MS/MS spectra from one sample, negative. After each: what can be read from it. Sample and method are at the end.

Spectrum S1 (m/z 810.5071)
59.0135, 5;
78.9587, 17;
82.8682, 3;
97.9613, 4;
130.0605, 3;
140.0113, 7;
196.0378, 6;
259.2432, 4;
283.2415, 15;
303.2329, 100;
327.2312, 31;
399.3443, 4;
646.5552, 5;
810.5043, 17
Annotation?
Head-group and chain ions give phosphatidylethanolamine: PE 20:4_22:6, C47H74NO8P, [M-H]-. Eluted at 876 s. Energy setting: 30.
Peak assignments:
- m/z 810.5043 precursor
- m/z 646.5552 C44H72NO2-
- m/z 327.2312 C15H36O5P-
- m/z 303.2329 C20H31O2-
- m/z 259.2432 C19H31-
- m/z 196.0378 C5H11NO5P-
- m/z 140.0113 C2H7NO4P-
- m/z 78.9587 O3P-
- m/z 59.0135 C2H3O2-

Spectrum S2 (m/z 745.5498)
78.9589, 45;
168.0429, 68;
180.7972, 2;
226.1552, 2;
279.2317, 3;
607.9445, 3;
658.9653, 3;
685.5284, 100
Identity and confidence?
SM 34:2;O2, C39H77N2O6P, [M+HCOO]-; sphingomyelin by its class-specific fragments. Eluted at 876 s. Energy setting: 30.
Peak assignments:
- m/z 685.5284 C38H74N2O6P-
- m/z 168.0429 C4H11NO4P-
- m/z 78.9589 O3P-

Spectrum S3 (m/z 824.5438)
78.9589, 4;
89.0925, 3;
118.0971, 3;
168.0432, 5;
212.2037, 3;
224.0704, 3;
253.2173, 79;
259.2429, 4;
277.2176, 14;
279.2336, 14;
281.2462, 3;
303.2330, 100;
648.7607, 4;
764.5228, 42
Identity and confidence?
Fragments are those of a phosphatidylcholine. Mass fits PC 16:1_20:4, C44H78NO8P, as [M+HCOO]-. Eluted at 877 s. Energy setting: 30.
Peak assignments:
- m/z 764.5228 C43H75NO8P-
- m/z 303.2330 C20H31O2-
- m/z 279.2336 C18H31O2-
- m/z 277.2176 C18H29O2-
- m/z 259.2429 C19H31-
- m/z 253.2173 C16H29O2-
- m/z 168.0432 C4H11NO4P-

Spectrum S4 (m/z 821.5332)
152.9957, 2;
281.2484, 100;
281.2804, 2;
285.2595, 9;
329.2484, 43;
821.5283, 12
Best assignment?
PG 18:1_22:5, C46H79O10P, [M-H]-; phosphatidylglycerol (or its isomer BMP) by its class-specific fragments. Eluted at 877 s. Energy setting: 30.
Peak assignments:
- m/z 821.5283 precursor
- m/z 329.2484 C22H33O2-
- m/z 285.2595 C21H33-
- m/z 281.2484 C18H33O2-

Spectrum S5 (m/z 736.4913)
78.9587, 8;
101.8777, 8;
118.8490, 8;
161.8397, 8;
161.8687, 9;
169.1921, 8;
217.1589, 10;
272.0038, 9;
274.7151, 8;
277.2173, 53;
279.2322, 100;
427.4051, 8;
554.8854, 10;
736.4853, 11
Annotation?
Likely formula C41H72NO8P ([M-H]-, ion C41H71NO8P-). Confidence 0.94. Eluted at 879 s. Energy setting: 30.
Peak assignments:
- m/z 736.4853 precursor
- m/z 279.2322 C18H31O2-
- m/z 277.2173 C18H29O2-
- m/z 217.1589 C15H21O-
- m/z 78.9587 O3P-
Possible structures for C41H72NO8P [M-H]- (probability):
- CCC=CCC=CCC=CCCCCCCCC(=O)NCCOP(=O)(O)OCC(O)COC(=O)CCCCCCCC=CC=CCCCCCC: 0.08
- CCCCCC=CCC=CCC=CCCCCC(=O)NCCOP(=O)(O)OCC(O)COC(=O)CCCCCCCC=CCC=CCCCCC: 0.08
- CCC=CCC=CCC=CCCCCCCCC(=O)OCC(O)COP(=O)(O)OCCNC(=O)CCCCCCCC=CCC=CCCCCC: 0.06
- other: 0.78

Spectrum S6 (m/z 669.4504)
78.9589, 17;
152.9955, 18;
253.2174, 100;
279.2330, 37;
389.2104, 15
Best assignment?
Level 3: PA 16:1_18:2 | C37H67O8P | [M-H]-. Eluted at 879 s. Energy setting: 30.
Peak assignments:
- m/z 389.2104 C19H34O6P-
- m/z 279.2330 C18H31O2-
- m/z 253.2174 C16H29O2-
- m/z 152.9955 C3H6O5P-
- m/z 78.9589 O3P-

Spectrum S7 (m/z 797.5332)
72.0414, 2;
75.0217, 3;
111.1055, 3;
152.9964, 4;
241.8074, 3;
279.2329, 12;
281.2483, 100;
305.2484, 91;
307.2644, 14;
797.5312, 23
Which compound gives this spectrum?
Lipid: PG 18:1_20:3 (C44H79O10P, [M-H]-). Eluted at 880 s. Energy setting: 30.
Peak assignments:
- m/z 797.5312 precursor
- m/z 307.2644 C20H35O2-
- m/z 305.2484 C20H33O2-
- m/z 281.2483 C18H33O2-
- m/z 279.2329 C18H31O2-

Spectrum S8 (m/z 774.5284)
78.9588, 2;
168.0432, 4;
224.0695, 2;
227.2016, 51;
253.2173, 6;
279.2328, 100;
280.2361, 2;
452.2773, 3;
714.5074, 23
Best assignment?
Fragments are those of a phosphatidylcholine. Mass fits PC 14:0_18:2, C40H76NO8P, as [M+HCOO]-. Eluted at 882 s. Energy setting: 30.
Peak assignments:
- m/z 714.5074 C39H73NO8P-
- m/z 279.2328 C18H31O2-
- m/z 253.2173 C16H29O2-
- m/z 227.2016 C14H27O2-

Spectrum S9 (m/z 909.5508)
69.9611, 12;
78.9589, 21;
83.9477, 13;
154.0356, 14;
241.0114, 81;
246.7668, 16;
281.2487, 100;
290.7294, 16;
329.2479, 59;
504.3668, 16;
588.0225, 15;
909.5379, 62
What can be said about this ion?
Lipid: PI 18:1_22:5 (C49H83O13P, [M-H]-). Eluted at 887 s. Energy setting: 30.
Peak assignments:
- m/z 329.2479 C22H33O2-
- m/z 281.2487 C18H33O2-
- m/z 241.0114 C6H10O8P-
- m/z 78.9589 O3P-

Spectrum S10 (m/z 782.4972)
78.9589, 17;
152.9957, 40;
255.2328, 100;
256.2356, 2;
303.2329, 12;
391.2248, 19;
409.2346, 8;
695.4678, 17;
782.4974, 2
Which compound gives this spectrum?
Level 3: PS 16:0_20:4 | C42H74NO10P | [M-H]-. Eluted at 891 s. Energy setting: 30.
Peak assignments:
- m/z 782.4974 precursor
- m/z 409.2346 C19H38O7P-
- m/z 391.2248 C19H36O6P-
- m/z 303.2329 C20H31O2-
- m/z 255.2328 C16H31O2-
- m/z 152.9957 C3H6O5P-
- m/z 78.9589 O3P-

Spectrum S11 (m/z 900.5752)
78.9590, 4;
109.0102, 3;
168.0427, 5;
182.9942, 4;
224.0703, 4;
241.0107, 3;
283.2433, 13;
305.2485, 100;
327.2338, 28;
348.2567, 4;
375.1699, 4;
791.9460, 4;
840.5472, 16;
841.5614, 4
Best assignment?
Ion formula C51H83NO10P-; adduct and structure open. Class: Glycerophospholipids. Confidence 0.98. Eluted at 893 s. Energy setting: 30.
Peak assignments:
- m/z 327.2338 C22H31O2-
- m/z 305.2485 C20H33O2-
- m/z 283.2433 C21H31-
- m/z 168.0427 C4H11NO4P-
- m/z 78.9590 O3P-

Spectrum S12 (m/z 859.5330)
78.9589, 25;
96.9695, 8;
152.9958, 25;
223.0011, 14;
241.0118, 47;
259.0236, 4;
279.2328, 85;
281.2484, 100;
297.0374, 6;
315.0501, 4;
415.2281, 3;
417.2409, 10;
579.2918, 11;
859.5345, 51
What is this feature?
PI 18:1_18:2, C45H81O13P, [M-H]-; phosphatidylinositol by its class-specific fragments. Double-bond positions are not determined. Eluted at 895 s. Energy setting: 30.
Peak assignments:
- m/z 859.5345 precursor
- m/z 579.2918 C27H48O11P-
- m/z 417.2409 C21H38O6P-
- m/z 315.0501 C16H11O7-
- m/z 297.0374 C9H14O9P-
- m/z 281.2484 C18H33O2-
- m/z 279.2328 C18H31O2-
- m/z 241.0118 C6H10O8P-
- m/z 223.0011 C6H8O7P-
- m/z 152.9958 C3H6O5P-
- m/z 96.9695 H2O4P-
- m/z 78.9589 O3P-

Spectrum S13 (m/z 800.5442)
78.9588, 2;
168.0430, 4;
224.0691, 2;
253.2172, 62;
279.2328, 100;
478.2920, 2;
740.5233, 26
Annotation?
phosphatidylcholine; PC 16:1_18:2; C42H78NO8P; [M+HCOO]-. Eluted at 895 s. Energy setting: 30.
Peak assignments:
- m/z 740.5233 C41H75NO8P-
- m/z 279.2328 C18H31O2-
- m/z 253.2172 C16H29O2-
- m/z 168.0430 C4H11NO4P-

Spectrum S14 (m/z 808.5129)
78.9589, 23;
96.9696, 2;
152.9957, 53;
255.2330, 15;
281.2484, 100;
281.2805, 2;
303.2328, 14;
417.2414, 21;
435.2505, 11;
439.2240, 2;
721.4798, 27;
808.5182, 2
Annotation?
Level 3: PS 18:1_20:4 | C44H76NO10P | [M-H]-. Eluted at 898 s. Energy setting: 30.
Peak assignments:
- m/z 808.5182 precursor
- m/z 721.4798 C41H70O8P-
- m/z 435.2505 C21H40O7P-
- m/z 417.2414 C21H38O6P-
- m/z 303.2328 C20H31O2-
- m/z 281.2484 C18H33O2-
- m/z 255.2330 C16H31O2-
- m/z 152.9957 C3H6O5P-
- m/z 78.9589 O3P-

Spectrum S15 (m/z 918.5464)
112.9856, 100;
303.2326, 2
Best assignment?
Ion formula C48H82NNaO12P-; adduct and structure open. Another ion of the same compound would help confirm this. Confidence 0.97. Eluted at 898 s. Energy setting: 30.
Peak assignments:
- m/z 112.9856 C2H2NaO4-

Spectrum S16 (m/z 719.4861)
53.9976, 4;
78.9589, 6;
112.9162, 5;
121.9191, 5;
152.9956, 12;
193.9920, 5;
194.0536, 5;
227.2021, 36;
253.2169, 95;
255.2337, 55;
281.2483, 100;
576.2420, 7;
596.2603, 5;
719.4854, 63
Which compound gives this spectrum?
Level 3: PG 32:1 | C38H73O10P | [M-H]-. Eluted at 899 s. Energy setting: 30.
Peak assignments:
- m/z 719.4854 precursor
- m/z 281.2483 C18H33O2-
- m/z 255.2337 C16H31O2-
- m/z 253.2169 C16H29O2-
- m/z 227.2021 C14H27O2-
- m/z 152.9956 C3H6O5P-
- m/z 78.9589 O3P-

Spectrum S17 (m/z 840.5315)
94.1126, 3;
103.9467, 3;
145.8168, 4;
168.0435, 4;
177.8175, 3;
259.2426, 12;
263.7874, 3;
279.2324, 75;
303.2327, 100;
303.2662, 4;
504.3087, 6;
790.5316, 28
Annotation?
Lipid PC 38:6 (C46H80NO8P, [M+Cl]-); chains and positions are not fixed. Confidence 0.92. Eluted at 900 s. Energy setting: 30.
Peak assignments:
- m/z 303.2327 C20H31O2-
- m/z 279.2324 C18H31O2-
- m/z 259.2426 C19H31-

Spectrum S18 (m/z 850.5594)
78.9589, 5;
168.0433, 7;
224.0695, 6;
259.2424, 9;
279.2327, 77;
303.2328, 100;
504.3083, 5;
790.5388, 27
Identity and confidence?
Level 3: PC 18:2_20:4 | C46H80NO8P | [M+HCOO]-. Eluted at 903 s. Energy setting: 30.
Peak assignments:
- m/z 790.5388 C45H77NO8P-
- m/z 504.3083 C25H47NO7P-
- m/z 303.2328 C20H31O2-
- m/z 279.2327 C18H31O2-
- m/z 259.2424 C19H31-
- m/z 224.0695 C7H15NO5P-
- m/z 168.0433 C4H11NO4P-
- m/z 78.9589 O3P-

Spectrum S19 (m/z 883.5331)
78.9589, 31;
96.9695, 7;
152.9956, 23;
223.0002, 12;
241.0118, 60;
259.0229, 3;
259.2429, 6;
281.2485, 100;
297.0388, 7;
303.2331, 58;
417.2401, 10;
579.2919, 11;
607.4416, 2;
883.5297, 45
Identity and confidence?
Lipid: PI 18:1_20:4 (C47H81O13P, [M-H]-). Eluted at 903 s. Energy setting: 30.
Peak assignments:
- m/z 883.5297 precursor
- m/z 579.2919 C27H48O11P-
- m/z 417.2401 C21H38O6P-
- m/z 303.2331 C20H31O2-
- m/z 297.0388 C9H14O9P-
- m/z 281.2485 C18H33O2-
- m/z 259.2429 C19H31-
- m/z 241.0118 C6H10O8P-
- m/z 223.0002 C6H8O7P-
- m/z 152.9956 C3H6O5P-
- m/z 96.9695 H2O4P-
- m/z 78.9589 O3P-

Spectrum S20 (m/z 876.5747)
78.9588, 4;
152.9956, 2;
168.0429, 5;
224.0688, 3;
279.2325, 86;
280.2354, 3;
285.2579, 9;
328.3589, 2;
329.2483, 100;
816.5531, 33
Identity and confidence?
Lipid: PC 18:2_22:5 (C48H82NO8P, [M+HCOO]-). Eluted at 904 s. Energy setting: 30.
Peak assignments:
- m/z 816.5531 C47H79NO8P-
- m/z 329.2483 C22H33O2-
- m/z 285.2579 C21H33-
- m/z 279.2325 C18H31O2-
- m/z 168.0429 C4H11NO4P-
- m/z 78.9588 O3P-

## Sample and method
Acquired on: Thermo Q Exactive Orbitrap
This injection: run type: pooled QC; method: negative mode; treatment: Control Diet; sample source: Heart; material: Heart
Dataset: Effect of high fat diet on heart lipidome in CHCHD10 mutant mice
